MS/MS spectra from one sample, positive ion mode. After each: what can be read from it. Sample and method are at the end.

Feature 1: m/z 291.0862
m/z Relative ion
139.0389 100 C7H7O3+
123.0442 55 C7H7O2+
147.0440 23 C9H7O2+
207.0651 15 C11H11O4+
165.0546 12 C9H9O3+
161.0596 7 C10H9O2+
179.0701 6 C10H11O3+
140.0422 4
119.0494 4 C8H7O+
95.0494 3 C6H7O+
151.0390 2 C8H7O3+
124.0475 2
Interpretation: Level 2: epicatechin | C15H14O6 | [M+H]+ | Oc1cc(O)c2c(c1)OC(c1ccc(O)c(O)c1)C(O)C2 The isomer 3`,4,4`,5,7-Pentahydroxyflavan (Oc1cc(O)c2c(c1)OC(c1ccc(O)c(O)c1)CC2O) fits about as well. Belongs to Phenylpropanoids and polyketides / Flavonoids. Observed at 73 s.

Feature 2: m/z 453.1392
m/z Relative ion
139.0390 100 C7H7O3+
123.0442 45 C7H7O2+
165.0548 19 C9H9O3+
147.0440 15 C9H7O2+
207.0657 9 C11H11O4+
85.0287 6 C4H5O2+
140.0424 5
163.0392 4 C9H7O3+
291.0871 3 C15H15O6+
169.0496 3
97.0288 3 C5H5O2+
127.0391 3 C6H7O3+
Interpretation: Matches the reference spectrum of Catechin 3-O-glucose. Formula C21H24O11, ion [M+H]+, structure OCC1OC(OC2Cc3c(O)cc(O)cc3OC2c2ccc(O)c(O)c2)C(O)C(O)C1O. Regioisomers cannot be ruled out by MS2. Belongs to Flavonoids. Observed at 74 s.

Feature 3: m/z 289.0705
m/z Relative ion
215.0701 100 C13H11O3+
149.0233 73 C8H5O3+
153.0181 53 C7H5O4+
243.0650 49 C14H11O4+
107.0494 45 C7H7O+
271.0597 23 C15H11O5+
216.0733 8
184.1699 8
102.0917 7
202.1801 7
188.1641 6
204.0802 6
62.0607 4
167.0338 4 C8H7O4+
Interpretation: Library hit: Dihydrokaempferol; C15H12O6; [M+H]+; O=C1c2c(O)cc(O)cc2OC(c2ccc(O)cc2)C1O. (Flavonoids). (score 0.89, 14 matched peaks). Observed at 95 s.

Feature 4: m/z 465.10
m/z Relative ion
303.0500 100 C15H11O7+
304.0539 11
446.2614 10
63.9733 9
85.0292 7 C4H5O2+
61.0291 6 C2H5O2+
63.9696 4
91.0394 4 C3H7O3+
Interpretation: Neutral formula C21H20O12 ([M+H]+); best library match Hyperoside, SMILES O=c1c(OC2OC(CO)C(O)C(O)C2O)c(-c2ccc(O)c(O)c2)oc2cc(O)cc(O)c12. Alternative with the same formula: Isoquercitroside (O=c1c(OC2OC(C(O)CO)C(O)C2O)c(-c2ccc(O)c(O)c2)oc2cc(O)cc(O)c12). Compound class: Phenylpropanoids and polyketides > Flavonoids. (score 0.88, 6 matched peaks). Observed at 116 s.

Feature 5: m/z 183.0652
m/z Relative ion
123.0442 100 C7H7O2+
95.0495 76 C6H7O+
140.0468 28 C7H8O3+•
155.0702 19 C8H11O3+
155.9747 7
105.0451 5
124.0475 4
113.9639 4
53.0393 3 C4H5+
67.0549 3 C5H7+
183.0656 3 C9H11O4+ (precursor)
132.9589 3
177.9561 3
96.0529 3
Interpretation: C9H10O4, seen as [M+H]+. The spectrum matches Syringaldehyde, O=Cc1cc(OC)c(O)c(OC)c1 (MSI level 2). Stereochemistry is not determined. Belongs to Phenols. Observed at 118 s.

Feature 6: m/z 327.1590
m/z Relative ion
137.0597 100 C8H9O2+
163.0752 73 C10H11O2+
133.0647 46 C9H9O+
131.0491 22 C9H7O+
151.0753 17 C9H11O2+
135.0805 11 C9H11O+
145.0645 7 C10H9O+
121.0646 7 C8H9O+
138.0628 6
103.0545 6 C8H7+
105.0702 4 C8H9+
263.1057 4
175.0751 4 C11H11O2+
164.0786 4
Interpretation: Neutral formula C20H26O6 ([M+H-2H2O]+); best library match Secoisolariciresinol, SMILES c1cc(O)c(OC)cc1CC(CO)C(CO)Cc1ccc(O)c(OC)c1. (Lignans, neolignans and related compounds > Dibenzylbutane lignans). Observed at 126 s.

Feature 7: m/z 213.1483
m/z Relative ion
81.0703 100 C6H9+
93.0702 57 C7H9+
67.0548 57 C5H7+
88.0760 54
107.0857 36 C8H11+
83.0859 30 C6H11+
95.0857 28 C7H11+
79.0547 27 C6H7+
69.0703 27 C5H9+
149.1321 21 C11H17+
91.0547 17 C7H7+
121.1013 16
133.1010 15
55.0550 15 C4H7+
Interpretation: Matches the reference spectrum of Dodecanedioic acid. Formula C12H22O4, ion [M+H-H2O]+, structure O=C(O)CCCCCCCCCCC(=O)O. In shorthand, FA 12:1;O2. Chain, branch and double-bond positions are not determined. (Lipids and lipid-like molecules > Fatty Acyls). Observed at 216 s.

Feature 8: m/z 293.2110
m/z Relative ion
95.0494 100 C6H7O+
293.2097 72 C18H29O3+ (precursor)
81.0703 64 C6H9+
107.0858 44 C8H11+
93.0701 43 C7H9+
151.1116 37
105.0700 36 C8H9+
95.0857 34 C7H11+
163.1115 32 C11H15O+
149.0956 30 C10H13O+
83.0859 30 C6H11+
79.0546 28 C6H7+
67.0547 27 C5H7+
145.1010 24 C11H13+
Interpretation: C18H30O4, seen as [M+H-H2O]+: FA 18:3;O2. Only the carbons, unsaturation and extra oxygens of the chain are known. Compound class: fatty acid. Observed at 236 s.

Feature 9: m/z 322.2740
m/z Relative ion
81.0703 100 C6H9+
95.0859 28 C7H11+
69.0705 20 C5H9+
93.0703 18 C7H9+
137.1323 10
91.0546 9 C7H7+
79.0547 8 C6H7+
55.0548 7 C4H7+
107.0858 7 C8H11+
67.0548 7 C5H7+
59.0497 6
95.0495 6 C6H7O+
137.0598 6
109.1015 6 C8H13+
Interpretation: Formula C20H35NO2, ion [M+H]+. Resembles rosiptor (C=C1CCC2C(CN)C(C3(C)CCC(O)CC3CO)CCC12C) but not peak for peak; possibly an isomer. Compound class: Organic oxygen compounds / Organooxygen compounds. Observed at 246 s.

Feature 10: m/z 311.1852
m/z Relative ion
209.1171 100 C13H16NNa+•
237.1119 23 C14H16NNaO+•
98.0966 14
57.0705 9 C4H9+
210.1201 8
153.0543 7
111.0442 5 C6H7O2+
181.0496 4
81.0702 2
109.1011 2
191.1062 2 C12H15O2+
Interpretation: [M+Na]+ of C18H26NO2. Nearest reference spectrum pranolium, CC(C)[N+](C)(C)CC(O)COc1cccc2ccccc12; the fit is partial, so an isomer is as likely. Compound class: Benzenoids / Naphthalenes. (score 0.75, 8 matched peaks). Observed at 270 s.

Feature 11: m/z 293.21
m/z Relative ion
151.1115 100 C10H15O+
95.0494 79 C6H7O+
95.0857 37 C7H11+
81.0704 36 C6H9+
163.1118 30 C11H15O+
107.0857 29 C8H11+
93.0703 27 C7H9+
67.0546 24 C5H7+
119.0855 23 C9H11+
149.0959 22 C10H13O+
83.0858 21 C6H11+
55.0549 21 C4H7+
105.0700 21 C8H9+
79.0546 20 C6H7+
Interpretation: Level 4: C18H29O3+. Observed at 275 s.

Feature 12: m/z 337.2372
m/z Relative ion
93.0703 100 C7H9+
107.0857 66 C8H11+
79.0548 62 C6H7+
81.0704 59 C6H9+
95.0858 56 C7H11+
121.1013 50
67.0548 43 C5H7+
69.0705 40 C5H9+
135.1168 39
133.1011 29
109.1013 28 C8H13+
309.1361 24
55.0549 22 C4H7+
119.0855 22 C9H11+
Interpretation: Level 2: Prostaglandin H1 | C20H34O5 | [M+H-H2O]+ | C1(CCCCCCC(=O)O)C2CC(OO2)C1C=CC(O)CCCCC. (Lipids and lipid-like molecules > Fatty Acyls). Observed at 307 s.

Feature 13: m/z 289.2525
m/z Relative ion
95.0858 100 C7H11+
109.1014 91 C8H13+
81.0704 90 C6H9+
107.0858 74 C8H11+
121.1013 71
149.1323 55 C11H17+
123.1171 49 C9H15+
135.1170 45
93.0703 37 C7H9+
69.0706 35 C5H9+
147.1168 32 C11H15+
271.2413 30 C20H31+
161.1325 30 C12H17+
163.1480 29 C12H19+
Interpretation: C20H34O2, seen as [M+H-H2O]+: FA 20:3. Compound class: fatty acid. Observed at 314 s.

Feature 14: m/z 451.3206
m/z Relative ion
405.3148 100 C29H41O+
215.1791 94 C16H23+
133.1012 88
121.1013 84
187.1479 69 C14H19+
119.0856 68 C9H11+
107.0858 67 C8H11+
147.1170 67 C11H15+
173.1324 65 C13H17+
201.1637 63 C15H21+
145.1009 61 C11H13+
95.0858 60
185.1324 60 C14H17+
159.1169 58 C12H15+
Interpretation: Tentative: Dysolenticin B (C30H42O3, [M+H]+), CC(C)=CC1C=C(C2CCC3(C)C4=CCC5C(C)(C)C(=O)CCC5(C)C4CCC23C)C(=O)O1, or a close isomer. Class: Lipids and lipid-like molecules / Prenol lipids. Observed at 314 s.

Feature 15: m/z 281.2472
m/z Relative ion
81.0703 100 C6H9+
95.0859 98 C7H11+
71.0861 82 C5H11+
57.0706 81 C4H9+
69.0704 78 C5H9+
83.0860 63 C6H11+
109.1014 57 C8H13+
67.0548 56 C5H7+
97.1015 48 C7H13+
55.0549 35 C4H7+
123.1169 28 C9H15+
85.1016 23
93.0702 22 C7H9+
133.1011 21
Interpretation: C18H32O2, seen as [M+H]+: FA 18:2. Double-bond position and branching are not determined. Belongs to fatty acid. Observed at 321 s.

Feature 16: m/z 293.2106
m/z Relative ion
67.0548 100 C5H7+
93.0702 96 C7H9+
71.0860 95 C5H11+
107.0857 89 C8H11+
81.0703 86 C6H9+
95.0857 85 C7H11+
111.0807 85 C7H11O+
79.0547 77 C6H7+
149.0959 70 C10H13O+
133.1010 69
177.1271 69 C12H17O+
55.0549 66 C4H7+
151.1117 66
95.0495 63 C6H7O+
Interpretation: FA 18:3;O2, C18H30O4, [M+H-H2O]+ (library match). The places of the oxygens and of any double bond are not determined. (fatty acid). Observed at 338 s.

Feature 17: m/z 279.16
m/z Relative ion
149.0233 100 C8H5O3+
57.0706 26 C4H9+
81.0704 19 C6H9+
93.0703 14
67.0549 14 C5H7+
95.0859 12 C7H11+
79.0548 7 C6H7+
69.0705 7 C5H9+
107.0858 7
94.0736 6
150.0266 6
109.1015 6 C8H13+
121.1013 5
80.0580 5
Interpretation: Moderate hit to Dibutyl phthalate, CCCCOC(=O)c1ccccc1C(=O)OCCCC; C16H22O4 as [M+H]+. The formula is firmer than the structure. Compound class: Benzenoids / Benzene and substituted derivatives. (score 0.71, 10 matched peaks). Observed at 362 s.

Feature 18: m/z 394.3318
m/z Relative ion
86.0969 100 C5H12N+
132.1020 67 C6H14NO2+
98.0968 25 C6H12N+
311.1172 16
95.0859 7 C7H11+
109.1014 6 C8H13+
81.0704 5 C6H9+
182.1540 4 C11H20NO+
123.1171 4 C9H15+
69.0705 3 C5H9+
83.0860 2 C6H11+
133.1041 2
121.1014 2
175.1480 2 C13H19+
Interpretation: Lipid FA 18:2 amide of leucine (C24H43NO3, [M+H]+), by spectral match. Double-bond position and branching are not determined. Class: N-acyl amide. Observed at 369 s.

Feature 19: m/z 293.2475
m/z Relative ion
81.0704 100 C6H9+
95.0859 97 C7H11+
67.0548 74 C5H7+
109.1014 45 C8H13+
123.1169 17 C9H15+
121.1012 15
69.0704 14 C5H9+
93.0702 13 C7H9+
107.0858 12 C8H11+
135.1169 11
83.0861 11 C6H11+
79.0546 10 C6H7+
137.1322 9 C10H17+
149.1321 9 C11H17+
Interpretation: C19H32O2, seen as [M+H]+: FA 18:3 methyl ester. The chain is known only by its carbons and double bonds. Class: fatty acid ester. Observed at 400 s.

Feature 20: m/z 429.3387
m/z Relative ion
109.1015 100 C8H13+
121.1013 92
95.0859 91 C7H11+
135.1169 71
107.0859 69 C8H11+
149.1324 69 C11H17+
81.0704 55 C6H9+
123.1168 52 C9H15+
147.1169 51 C11H15+
119.0857 46 C9H11+
161.1324 46 C12H17+
177.1274 45
133.1012 41
165.1273 41
Interpretation: Formula C28H44O3, ion [M+H]+. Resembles Ergosterol peroxide (CC(C)C(C)C=CC(C)C1CCC2C1(C)CCC1C23C=CC2(CC(O)CCC12C)OO3) but not peak for peak; possibly an isomer. Compound class: Lipids and lipid-like molecules / Steroids and steroid derivatives. Observed at 406 s.

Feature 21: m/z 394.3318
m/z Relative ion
86.0968 100 C5H12N+
132.1018 61 C6H14NO2+
98.0967 11 C6H12N+
95.0858 8 C7H11+
109.1013 7 C8H13+
311.1169 6
81.0703 6 C6H9+
123.1168 4 C9H15+
69.0704 4 C5H9+
87.1001 3
107.0857 3 C8H11+
67.0548 3 C5H7+
121.1011 3
175.1480 3 C13H19+
Interpretation: C24H43NO3, seen as [M+H]+: FA 18:2 amide of leucine. Belongs to N-acyl amide. Observed at 425 s.

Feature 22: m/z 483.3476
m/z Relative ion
423.3262 100 C29H43O2+
189.1639 20 C14H21+
424.3297 20
89.0602 10
95.0860 9 C7H11+
233.1538 7 C15H21O2+
405.3159 7 C29H41O+
175.1483 5 C13H19+
119.0858 5 C9H11+
217.1589 4 C15H21O+
187.1484 4 C14H19+
483.3498 4 C31H47O4+ (precursor)
163.1479 4 C12H19+
205.1589 3 C14H21O+
Interpretation: [M+H]+ of C31H46O4; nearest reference COC(=O)C1(C)CCC2(C)CCC3(C)C(=CC(=O)C4C5(C)CCC(=O)C(C)(C)C5CCC43C)C2C1, or a close isomer. Could also be COC(=O)C1(C)CCC2(C)CCC3(C)C(=C2C1)CC(=O)C1C2(C)CCC(=O)C(C)(C)C2CCC13C. (Lipids and lipid-like molecules / Prenol lipids). Observed at 434 s.

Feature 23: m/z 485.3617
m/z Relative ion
485.3603 100 C31H49O4+ (precursor)
95.0860 29 C7H11+
109.1017 20 C8H13+
81.0705 17 C6H9+
121.1014 17
69.0706 16 C5H9+
107.0859 16 C8H11+
133.1012 15
119.0857 14 C9H11+
189.1640 14 C14H21+
203.1793 14
147.1169 14 C11H15+
65.0760 14
123.1171 13 C9H15+
Interpretation: [M+H]+ of C31H48O4; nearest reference C1CC(C)(C(=O)OC)CC2=C3CC(=O)C4C5(C)CCC(O)C(C)(C)C5CCC4(C)C3(C)CCC12C, or a close isomer. Ambiguous: Methyl glycyrrhetinate (COC(=O)C1(C)CCC2(C)CCC3(C)C(=CC(=O)C4C5(C)CCC(O)C(C)(C)C5CCC43C)C2C1) fits too. Observed at 447 s.

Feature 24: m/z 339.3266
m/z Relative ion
57.0707 100 C4H9+
69.0706 97 C5H9+
83.0861 81 C6H11+
71.0862 74 C5H11+
95.0861 66 C7H11+
81.0705 65 C6H9+
97.1017 61 C7H13+
85.1018 46 C6H13+
135.1171 44
121.1016 41
109.1016 40 C8H13+
55.0550 39 C4H7+
107.0859 35 C8H11+
67.0550 32 C5H7+
Interpretation: Lipid FA 22:1 (C22H42O2, [M+H]+), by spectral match. Double-bond position and branching are not determined. Belongs to fatty acid. Observed at 458 s.

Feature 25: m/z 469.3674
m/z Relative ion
469.3684 100 C31H49O3+ (precursor)
451.3595 27 C31H47O2+
95.0864 7 C7H11+
63.9738 6
452.3640 6
191.1802 5 C14H23+
121.1018 5
81.0709 5 C6H9+
109.1019 5 C8H13+
107.0865 4 C8H11+
123.1176 4 C9H15+
69.0707 4 C5H9+
149.1330 3 C11H17+
147.1176 3 C11H15+
Interpretation: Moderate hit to methyl betulonate, C=C(C)C1CCC2(C(=O)OC)CCC3(C)C(CCC4C5(C)CCC(=O)C(C)(C)C5CCC43C)C12; C31H48O3 as [M+H]+. The formula is firmer than the structure. Class: Prenol lipids. Observed at 471 s.

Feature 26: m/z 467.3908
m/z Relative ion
109.1015 100 C8H13+
95.0860 82 C7H11+
81.0705 62 C6H9+
149.1326 56 C11H17+
121.1014 47
67.0549 46 C5H7+
187.1480 43 C14H19+
135.1169 40
189.1640 40 C14H21+
107.0860 39 C8H11+
161.1325 38 C12H17+
123.1171 36 C9H15+
175.1481 35 C13H19+
163.1481 34 C12H19+
Interpretation: 4,5,9,9,13,20,20-heptamethyl-24-oxahexacyclo[17.3.2.0<1,18>.0<4,17>.0<5,14>.0< 8,13>]tetracos-10-yl acetate, C32H52O3, [M+H-H2O]+, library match (level 2). SMILES CC(=O)OC1CCC2(C)C(CCC3(C)C2CCC2C4C5OCC4(CCC5(C)C)CCC23C)C1(C)C Regioisomers cannot be ruled out by MS2. Compound class: Lipids and lipid-like molecules / Prenol lipids. Observed at 493 s.

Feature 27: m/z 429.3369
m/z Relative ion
69.0705 100 C5H9+
165.0909 44
81.0704 42 C6H9+
83.0860 32 C6H11+
95.0859 28 C7H11+
57.0706 28 C4H9+
311.2945 23 C20H39O2+
107.0858 23 C8H11+
109.1014 21 C8H13+
121.1013 21
177.1272 18
93.0702 14 C7H9+
135.1169 13
147.1169 12 C11H15+
Interpretation: Putatively Ergosterol peroxide (C28H44O3, [M+H]+): CC(C)C(C)C=CC(C)C1CCC2C1(C)CCC1C23C=CC2(CC(O)CCC12C)OO3. Belongs to Lipids and lipid-like molecules / Steroids and steroid derivatives. Observed at 494 s.

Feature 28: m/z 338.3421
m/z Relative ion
83.0861 100 C6H11+
69.0705 93 C5H9+
97.1016 81 C7H13+
57.0706 72 C4H9+
71.0862 53 C5H11+
95.0860 51 C7H11+
81.0704 46 C6H9+
111.1171 34 C8H15+
109.1015 33 C8H13+
55.0550 32 C4H7+
121.1014 31
135.1169 31
85.1017 28 C6H13+
100.0761 27 C5H10NO+
Interpretation: [M+H]+ of FA 22:1 amide, C22H43NO; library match, given at the level the spectrum supports. Class: fatty acid amide. Observed at 502 s.

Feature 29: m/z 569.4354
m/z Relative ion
89.0601 100
119.0857 94 C9H11+
95.0859 90 C7H11+
107.0859 78 C8H11+
109.1015 74 C8H13+
145.1012 72 C11H13+
121.1013 69
105.0702 68 C8H9+
133.1015 67
93.0702 61 C7H9+
81.0704 60 C6H9+
159.1169 57 C12H15+
69.0705 48 C5H9+
157.1014 46 C12H13+
Interpretation: Ion C40H57O2+; neutral C40H56O2, RDBE 13; structure open. Observed at 510 s.

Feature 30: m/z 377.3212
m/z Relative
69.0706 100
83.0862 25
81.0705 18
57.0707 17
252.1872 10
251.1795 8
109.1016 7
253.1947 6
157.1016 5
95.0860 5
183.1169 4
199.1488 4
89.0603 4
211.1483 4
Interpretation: Unknown. Observed at 538 s.

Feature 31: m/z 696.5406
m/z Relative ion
262.2530 100 C18H32N+
263.2564 29
250.2532 10 C17H32N+
94.0655 8 C6H8N+
280.2632 8 C18H34NO+
81.0704 8
121.1013 7
95.0859 7 C7H11+
67.0549 7
93.0703 6 C7H9+
107.0858 5 C8H11+
79.0547 5
69.0705 5
96.0811 4 C6H10N+
Interpretation: Level 3: C40H73NO8 | [M+H]+ | HexCer 18:2;O2/16:1 or isomer. Compound class: hexosylceramide. Observed at 541 s.

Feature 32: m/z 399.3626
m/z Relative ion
109.0650 100 C7H9O+
97.0651 98 C6H9O+
123.0806 10 C8H11O+
81.0704 9 C6H9+
95.0858 9 C7H11+
83.0497 9 C5H7O+
399.3622 7 C28H47O+ (precursor)
97.1015 6 C7H13+
57.0706 6
109.1013 5
71.0861 5 C5H11+
83.0860 5
63.9228 5
381.3514 4 C28H45+
Interpretation: C28H46O, seen as [M+H]+. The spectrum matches Brassicasterol, C1CC2C(CC=C3CC(O)CCC32C)C2CCC(C(C)C=CC(C)C(C)C)C12C (MSI level 2). Compound class: Steroids and steroid derivatives. Observed at 582 s.

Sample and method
Organism or sample type: Euphorbiaceae
Instrument: Q-Exactive Plus
Preparation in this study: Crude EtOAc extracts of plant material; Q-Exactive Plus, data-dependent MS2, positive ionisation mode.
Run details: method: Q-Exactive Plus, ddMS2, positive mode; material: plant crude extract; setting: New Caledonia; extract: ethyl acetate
Title: New Caledonian Euphorbiaceae part1
